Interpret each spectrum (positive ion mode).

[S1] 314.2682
57.071(100%) (C4H9+);
81.071(84%) (C6H9+);
95.086(82%) (C7H11+);
312.326(66%);
71.086(60%) (C5H11+);
109.102(59%) (C8H13+);
69.071(52%) (C5H9+);
83.086(51%) (C6H11+);
97.102(45%) (C7H13+);
67.055(43%) (C5H7+);
121.101(40%) (C9H13+);
85.102(39%) (C6H13+);
135.117(38%) (C10H15+);
279.232(37%);
123.117(34%) (C9H15+);
91.055(29%) (C7H7+);
107.086(28%) (C8H11+);
93.070(26%) (C7H9+);
271.286(25%);
277.216(25%);
261.221(24%) (C18H29O+);
127.112(24%) (C8H15O+);
119.086(22%) (C9H11+);
141.127(21%) (C9H17O+);
133.101(21%) (C10H13+);
55.055(20%) (C4H7+);
139.112(18%) (C9H15O+);
125.096(18%) (C8H13O+);
149.133(17%) (C11H17+);
147.117(17%) (C11H15+);
111.117(17%) (C8H15+);
155.107(16%) (C9H15O2+);
137.133(15%) (C10H17+);
153.127(15%) (C10H17O+);
79.055(15%) (C6H7+);
163.148(14%) (C12H19+)
-> The ion is C18H36NO3+. Eluted at 1.0 min.

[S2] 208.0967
120.081(100%) (C8H10N+);
163.075(33%);
166.086(31%) (C9H12NO2+);
162.091(12%) (C10H12NO+);
121.084(8%);
191.070(4%)
-> [M+H]+ of C11H13NO3. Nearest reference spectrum N-acetylphenylalanine, c1(CC(NC(C)=O)C(=O)O)ccccc1; the fit is partial, so an isomer is as likely. Eluted at 1.0 min.

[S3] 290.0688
122.027(100%) (C3H8NO2S+);
164.038(29%) (C5H10NO3S+);
127.039(26%) (C6H7O3+);
118.032(12%) (C4H8NOS+);
146.027(10%) (C5H8NO2S+);
249.185(10%);
76.022(9%) (C2H6NS+);
86.097(7%) (C5H12N+);
130.050(6%) (C5H8NO3+);
109.029(5%) (C6H5O2+);
161.060(5%) (C10H9O2+)
-> C11H16NO6S+; most likely C11H15NO6S as [M+H]+. No structure assigned. Eluted at 1.0 min.
Candidates for C11H15NO6S [M+H]+, with the chance of each: 0.12 CC(=O)NC(CSC1CC(=O)CC1C(=O)O)C(=O)O (in silico); 0.06 CC(=O)NC(CSCC1C(=O)CC1C(=O)O)C(=O)O; 0.03 CC(=O)NC(CSC(C=CC=O)CC(=O)O)C(=O)O (in silico); 0.79 not listed

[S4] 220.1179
90.056(100%) (C3H8NO2+);
184.097(40%) (C9H14NO3+);
202.107(37%) (C9H16NO4+);
220.118(27%) (precursor);
72.082(25%);
116.035(20%) (C4H6NO3+);
121.065(16%);
124.076(13%) (C7H10NO+);
101.024(12%);
154.086(11%);
103.076(10%) (C5H11O2+);
98.024(10%) (C4H4NO2+);
142.086(9%) (C7H12NO2+);
120.081(8%);
203.180(8%);
72.045(8%) (C3H6NO+);
85.065(7%) (C5H9O+);
95.050(7%) (C6H7O+);
69.071(6%) (C5H9+);
172.097(6%);
118.086(6%);
109.101(5%);
81.071(5%);
100.040(5%) (C4H6NO2+);
57.071(5%) (C4H9+);
121.101(5%);
95.086(5%);
166.086(5%) (C9H12NO2+);
180.102(5%);
147.117(5%);
138.091(4%);
135.117(4%);
174.112(4%) (C8H16NO3+);
158.060(4%);
130.050(4%)
-> Tentative: pantothenic acid (C9H17NO5, [M+H]+), CC(C)(CO)C(O)C(=O)NCCC(=O)O, or a close isomer. Eluted at 1.0 min.

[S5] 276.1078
138.055(100%) (C7H8NO2+);
126.055(30%) (C6H8NO2+);
144.066(25%) (C6H10NO3+);
168.066(13%) (C8H10NO3+);
84.045(9%) (C4H6NO+);
139.059(7%);
98.061(7%) (C5H8NO+);
186.076(6%) (C8H12NO4+);
130.050(5%) (C5H8NO3+)
-> The ion is C11H18NO7+. Eluted at 1.0 min.

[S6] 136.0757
136.076(100%) (precursor);
81.071(18%) (C6H9+);
107.086(15%);
91.055(15%) (C7H7+);
95.086(15%);
93.070(13%) (C7H9+);
95.050(11%) (C6H7O+);
79.055(6%) (C6H7+);
108.081(5%) (C7H10N+);
93.058(5%) (C6H7N+•);
67.055(4%) (C5H7+);
108.045(4%) (C6H6NO+);
74.024(4%);
120.045(4%) (C7H6NO+);
119.049(4%) (C8H7O+);
94.066(4%) (C6H8N+);
121.065(3%);
73.065(3%);
96.045(3%) (C5H6NO+);
88.040(3%);
69.071(2%) (C5H9+);
134.060(2%);
71.030(2%);
109.102(2%);
74.061(2%);
107.050(2%) (C7H7O+);
106.066(2%) (C7H8N+);
57.071(1%);
119.086(1%);
118.065(1%) (C8H8N+);
108.089(1%);
109.065(1%) (C7H9O+);
55.055(1%) (C4H7+);
56.966(1%);
71.050(1%) (C4H7O+);
105.070(1%)
-> The ion is C8H10NO+. Eluted at 1.1 min.

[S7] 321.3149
97.102(100%) (C7H13+);
83.086(98%) (C6H11+);
69.071(94%) (C5H9+);
95.086(86%) (C7H11+);
81.071(74%) (C6H9+);
109.102(69%) (C8H13+);
321.315(58%) (precursor);
111.117(50%) (C8H15+);
121.101(48%) (C9H13+);
57.071(46%) (C4H9+);
135.117(42%) (C10H15+);
123.117(35%) (C9H15+);
303.305(34%) (C22H39+);
67.055(33%) (C5H7+);
71.086(32%) (C5H11+);
149.133(30%) (C11H17+);
55.055(26%) (C4H7+);
85.102(19%) (C6H13+);
107.086(19%) (C8H11+);
137.132(16%) (C10H17+);
263.082(16%);
282.279(15%);
163.148(15%) (C12H19+);
247.242(14%);
93.070(14%) (C7H9+);
285.123(12%);
97.065(12%) (C6H9O+);
191.085(11%);
111.081(11%) (C7H11O+);
125.133(11%) (C9H17+);
309.088(10%);
85.065(10%) (C5H9O+);
177.164(9%) (C13H21+);
281.093(8%);
128.107(8%);
191.179(8%) (C14H23+)
-> The ion is C22H41O+. Class: Fatty Acyls. Possibly formed in the source. Eluted at 1.1 min.

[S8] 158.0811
158.081(100%) (precursor);
116.071(65%) (C5H10NO2+);
112.076(54%) (C6H10NO+);
86.097(43%) (C5H12N+);
95.086(35%);
88.040(21%) (C3H6NO2+);
98.061(20%) (C5H8NO+);
70.066(19%) (C4H8N+);
84.045(16%) (C4H6NO+);
131.086(15%);
86.061(13%) (C4H8NO+);
56.050(13%) (C3H6N+);
128.071(12%) (C6H10NO2+);
72.082(11%) (C4H10N+);
69.071(10%) (C5H9+);
114.055(10%) (C5H8NO2+);
141.091(9%);
116.107(8%);
116.035(8%) (C4H6NO3+);
129.102(7%);
111.056(7%);
140.071(7%) (C7H10NO2+);
74.024(6%) (C2H4NO2+);
115.050(6%);
117.069(6%);
97.102(6%);
139.112(6%);
114.092(6%) (C6H12NO+);
102.092(6%) (C5H12NO+);
130.065(6%);
97.065(6%) (C6H9O+);
110.060(6%) (C6H8NO+);
156.066(5%);
88.076(5%) (C4H10NO+);
156.138(5%);
102.055(5%) (C4H8NO2+)
-> C7H12NO3+; most likely C7H11NO3 as [M+H]+. No structure assigned. Eluted at 1.1 min.
Candidates for C7H11NO3 [M+H]+, with the chance of each: 0.15 N-acetylproline, CC(=O)N1CCCC1C(=O)O; 0.85 not listed

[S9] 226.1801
180.175(100%) (C12H22N+);
95.086(67%) (C7H11+);
163.148(61%) (C12H19+);
226.180(61%) (precursor);
83.086(60%) (C6H11+);
81.071(58%) (C6H9+);
97.102(41%) (C7H13+);
107.086(38%) (C8H11+);
208.170(37%) (C13H22NO+);
109.102(37%) (C8H13+);
69.071(37%) (C5H9+);
121.101(29%) (C9H13+);
86.097(27%) (C5H12N+);
67.055(23%) (C5H7+);
136.076(19%);
209.092(19%);
173.133(19%) (C13H17+);
93.070(19%) (C7H9+);
181.159(18%) (C12H21O+);
111.081(18%) (C7H11O+);
70.066(18%) (C4H8N+);
135.117(18%) (C10H15+);
55.055(17%) (C4H7+);
97.065(16%) (C6H9O+);
114.092(16%) (C6H12NO+);
198.185(16%) (C12H24NO+);
175.148(16%);
57.071(15%) (C4H9+);
125.096(14%) (C8H13O+);
100.076(14%) (C5H10NO+);
123.117(13%) (C9H15+);
124.112(12%) (C8H14N+);
71.086(11%) (C5H11+);
181.178(11%);
149.132(11%) (C11H17+);
105.070(11%) (C8H9+)
-> The ion is C13H24NO2+. Eluted at 1.1 min.
Candidates, with the chance of each: 0.09 13-amino-13-oxotridecanoic acid, NC(=O)CCCCCCCCCCCC(=O)O as [M+H-H2O]+ (in silico); 0.03 azacyclotetradecane-2,14-dione, O=C1CCCCCCCCCCCC(=O)N1 as [M+H]+; 0.03 12-(methylamino)-12-oxododecanoic acid, CNC(=O)CCCCCCCCCCC(=O)O as [M+H-H2O]+; 0.85 not listed

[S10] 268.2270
228.232(100%);
69.071(29%) (C5H9+);
97.102(28%) (C7H13+);
95.086(28%) (C7H11+);
120.081(27%);
83.086(27%) (C6H11+);
125.096(26%) (C8H13O+);
81.071(25%) (C6H9+);
135.117(24%) (C10H15+);
71.086(24%) (C5H11+);
109.102(23%) (C8H13+);
98.985(23%);
121.101(21%) (C9H13+);
57.071(18%) (C4H9+);
99.081(17%) (C6H11O+);
107.086(14%) (C8H11+);
251.201(14%) (C16H27O2+);
227.082(13%);
67.055(12%) (C5H7+);
149.133(12%) (C11H17+);
85.102(12%) (C6H13+);
111.081(11%) (C7H11O+);
233.226(11%);
123.117(11%) (C9H15+);
93.070(11%) (C7H9+);
121.084(11%);
255.076(11%);
111.117(10%) (C8H15+);
134.096(10%);
139.112(9%) (C9H15O+);
114.092(9%);
202.087(9%);
113.096(9%) (C7H13O+);
97.065(9%) (C6H9O+);
205.195(8%) (C15H25+);
119.049(8%) (C8H7O+)
-> The ion is C16H30NO2+. Eluted at 1.1 min.

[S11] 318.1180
126.055(100%) (C6H8NO2+);
168.066(45%) (C8H10NO3+);
84.045(23%) (C4H6NO+);
108.045(20%) (C6H6NO+);
138.055(18%) (C7H8NO2+);
171.050(12%) (C4H11O7+);
130.050(10%) (C5H8NO3+);
95.086(10%) (C7H11+);
81.071(9%) (C6H9+);
57.071(8%) (C4H9+);
231.072(8%);
98.061(7%) (C5H8NO+);
127.059(7%);
109.029(6%) (C6H5O2+);
69.071(6%) (C5H9+);
316.101(6%);
89.060(5%) (C4H9O2+);
109.102(5%) (C8H13+);
86.097(5%) (C5H12N+);
102.055(5%) (C4H8NO2+);
83.086(5%) (C6H11+);
97.102(5%) (C7H13+);
71.086(5%) (C5H11+);
116.071(5%) (C5H10NO2+);
186.076(5%) (C8H12NO4+)
-> The ion is C13H20NO8+. Eluted at 1.1 min.

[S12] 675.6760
97.102(100%) (C7H13+);
338.342(99%);
83.086(94%) (C6H11+);
95.086(75%) (C7H11+);
321.315(73%) (C22H41O+);
303.305(70%);
69.071(67%) (C5H9+);
57.071(55%) (C4H9+);
111.117(54%) (C8H15+);
109.102(52%) (C8H13+);
81.071(51%) (C6H9+);
135.117(48%) (C10H15+);
71.086(42%) (C5H11+);
114.092(40%) (C6H12NO+);
149.133(39%) (C11H17+);
121.101(37%) (C9H13+);
128.107(32%) (C7H14NO+);
123.117(29%) (C9H15+);
111.081(28%) (C7H11O+);
100.076(28%) (C5H10NO+);
163.148(27%) (C12H19+);
85.102(25%) (C6H13+);
339.345(22%);
139.112(21%) (C9H15O+);
125.096(20%) (C8H13O+);
125.133(20%) (C9H17+);
97.065(20%) (C6H9O+);
67.055(20%) (C5H7+);
55.055(18%) (C4H7+);
142.123(17%) (C8H16NO+);
107.086(17%) (C8H11+);
137.133(16%) (C10H17+);
322.319(15%);
93.070(14%) (C7H9+);
156.139(14%) (C9H18NO+);
86.061(14%) (C4H8NO+)
-> The ion is C44H87N2O2+. Eluted at 1.1 min.

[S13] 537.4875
95.086(100%) (C7H11+);
57.071(87%) (C4H9+);
81.071(78%) (C6H9+);
71.086(67%) (C5H11+);
109.102(66%) (C8H13+);
83.086(60%) (C6H11+);
69.071(54%) (C5H9+);
85.102(47%) (C6H13+);
97.102(43%) (C7H13+);
123.117(37%) (C9H15+);
67.055(26%) (C5H7+);
111.117(24%) (C8H15+);
137.133(19%) (C10H17+);
256.263(18%);
537.487(16%) (precursor);
55.055(14%) (C4H7+);
299.062(13%);
282.279(13%);
149.045(11%);
281.051(10%);
96.089(7%);
125.132(7%) (C9H17+);
151.148(6%) (C11H19+);
73.048(6%);
89.060(6%);
85.065(5%) (C5H9O+);
104.071(5%);
82.074(4%);
110.105(4%)
-> Best ion formula, uncertain: C34H65O4+. Eluted at 1.1 min.

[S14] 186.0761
138.055(100%) (C7H8NO2+);
144.066(69%) (C6H10NO3+);
86.097(67%) (C5H12N+);
140.071(63%) (C7H10NO2+);
186.076(52%) (precursor);
126.055(47%) (C6H8NO2+);
84.045(43%) (C4H6NO+);
98.061(35%) (C5H8NO+);
168.066(24%) (C8H10NO3+);
112.076(21%) (C6H10NO+);
81.071(20%) (C6H9+);
140.107(20%);
142.050(18%) (C6H8NO3+);
139.086(15%);
114.055(15%) (C5H8NO2+);
143.919(14%);
102.055(13%) (C4H8NO2+);
123.117(13%);
67.055(12%) (C5H7+);
96.045(11%) (C5H6NO+);
109.102(11%);
69.071(11%) (C5H9+);
138.091(11%);
116.071(10%) (C5H10NO2+);
71.050(9%) (C4H7O+);
157.134(9%);
93.070(9%) (C7H9+);
60.045(9%) (C2H6NO+);
127.075(9%) (C7H11O2+);
146.045(9%) (C5H8NO4+);
184.096(8%);
100.040(8%) (C4H6NO2+);
139.059(8%);
121.101(8%);
128.034(8%) (C5H6NO3+);
101.024(8%) (C4H5O3+)
-> The ion is C8H12NO4+. Eluted at 1.1 min.

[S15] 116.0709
74.061(100%) (C3H8NO+);
70.066(16%) (C4H8N+);
73.066(11%) (C4H9O+);
71.030(10%);
71.050(10%) (C4H7O+);
72.053(9%);
56.050(8%) (C3H6N+);
116.071(8%);
72.082(8%) (C4H10N+);
68.050(7%) (C4H6N+);
69.034(7%) (C4H5O+);
114.063(5%);
62.025(5%) (CH4NO2+);
114.055(5%);
68.058(4%);
114.092(4%);
99.008(4%)
-> C5H10NO2+; most likely C5H9NO2 as [M+H]+. No structure assigned. Eluted at 1.2 min.

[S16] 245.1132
130.050(100%) (C5H8NO3+);
140.071(89%) (C7H10NO2+);
74.061(55%) (C3H8NO+);
113.035(49%) (C4H5N2O2+);
70.066(48%) (C4H8N+);
120.081(48%) (C8H10N+);
226.180(41%);
185.092(21%) (C8H13N2O3+);
180.175(20%);
84.045(18%) (C4H6NO+);
208.170(17%);
86.097(16%) (C5H12N+);
227.085(16%);
163.148(14%);
62.061(12%) (C2H8NO+);
203.103(10%) (C8H15N2O4+);
100.076(10%) (C5H10NO+);
98.061(9%) (C5H8NO+);
217.134(8%);
243.087(8%);
126.091(7%) (C7H12NO+);
81.071(7%) (C6H9+);
134.045(7%) (C4H8NO4+);
197.129(7%);
181.159(6%);
227.184(6%);
186.076(6%) (C8H12NO4+);
172.060(6%) (C7H10NO4+);
154.074(6%);
142.086(5%) (C7H12NO2+);
198.185(5%);
95.086(5%) (C7H11+);
83.086(5%) (C6H11+);
141.074(5%);
173.133(5%);
107.086(5%) (C8H11+)
-> C10H17N2O5+; most likely C10H16N2O5 as [M+H]+. No structure assigned. Eluted at 1.2 min.

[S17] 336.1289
126.055(100%) (C6H8NO2+);
83.086(72%) (C6H11+);
97.102(71%) (C7H13+);
69.071(59%) (C5H9+);
95.086(57%) (C7H11+);
168.066(49%) (C8H10NO3+);
81.071(46%) (C6H9+);
109.102(43%) (C8H13+);
57.071(42%) (C4H9+);
135.117(36%) (C10H15+);
111.117(34%) (C8H15+);
71.086(33%) (C5H11+);
121.101(32%) (C9H13+);
114.092(28%) (C6H12NO+);
318.118(27%);
123.117(25%) (C9H15+);
149.133(25%) (C11H17+);
100.076(23%) (C5H10NO+);
85.102(21%) (C6H13+);
303.305(20%);
67.055(20%) (C5H7+);
108.045(20%) (C6H6NO+);
128.107(19%) (C7H14NO+);
138.055(18%) (C7H8NO2+);
321.316(18%);
111.081(18%) (C7H11O+);
125.096(17%) (C8H13O+);
163.148(16%);
55.055(16%) (C4H7+);
107.086(16%) (C8H11+);
84.045(15%) (C4H6NO+);
97.065(15%) (C6H9O+);
93.070(14%) (C7H9+);
125.133(12%) (C9H17+);
139.112(11%) (C9H15O+);
174.076(11%) (C7H12NO4+)
-> Best ion formula, uncertain: C13H22NO9+. Eluted at 1.2 min.

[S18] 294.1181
138.055(100%) (C7H8NO2+);
126.055(33%) (C6H8NO2+);
144.066(22%) (C6H10NO3+);
168.066(20%) (C8H10NO3+);
186.076(11%) (C8H12NO4+);
139.059(8%);
84.045(7%) (C4H6NO+);
163.090(6%);
98.061(5%) (C5H8NO+)
-> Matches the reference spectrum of N-Acetylmuramic Acid. Formula C11H19NO8, ion [M+H]+, structure CC(O)=NC1C(O)OC(CO)C(O)C1OC(C)C(=O)O. Eluted at 1.2 min.

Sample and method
Species: Streptomyces nojiriensis
Mass spectrometer: Q Exactive HF
Study design: Culture extracts of Streptomyces nojiriensis JCM 3382 were profiled by LC-MS/MS and GNPS molecular networking to detect secondary metabolites such as nojirimycin, tambromycins, setomimycin and linearmycins. The three runs are replicate extracts of one strain with no comparison groups.
Material: culture extract
Genotype: wild type
Genome: CP071139
Strain: JCM 3382
Data set: LC-MS/MS analaysis of Streptomyces nojiriensis JCM 3382 for secondary metabolite screening
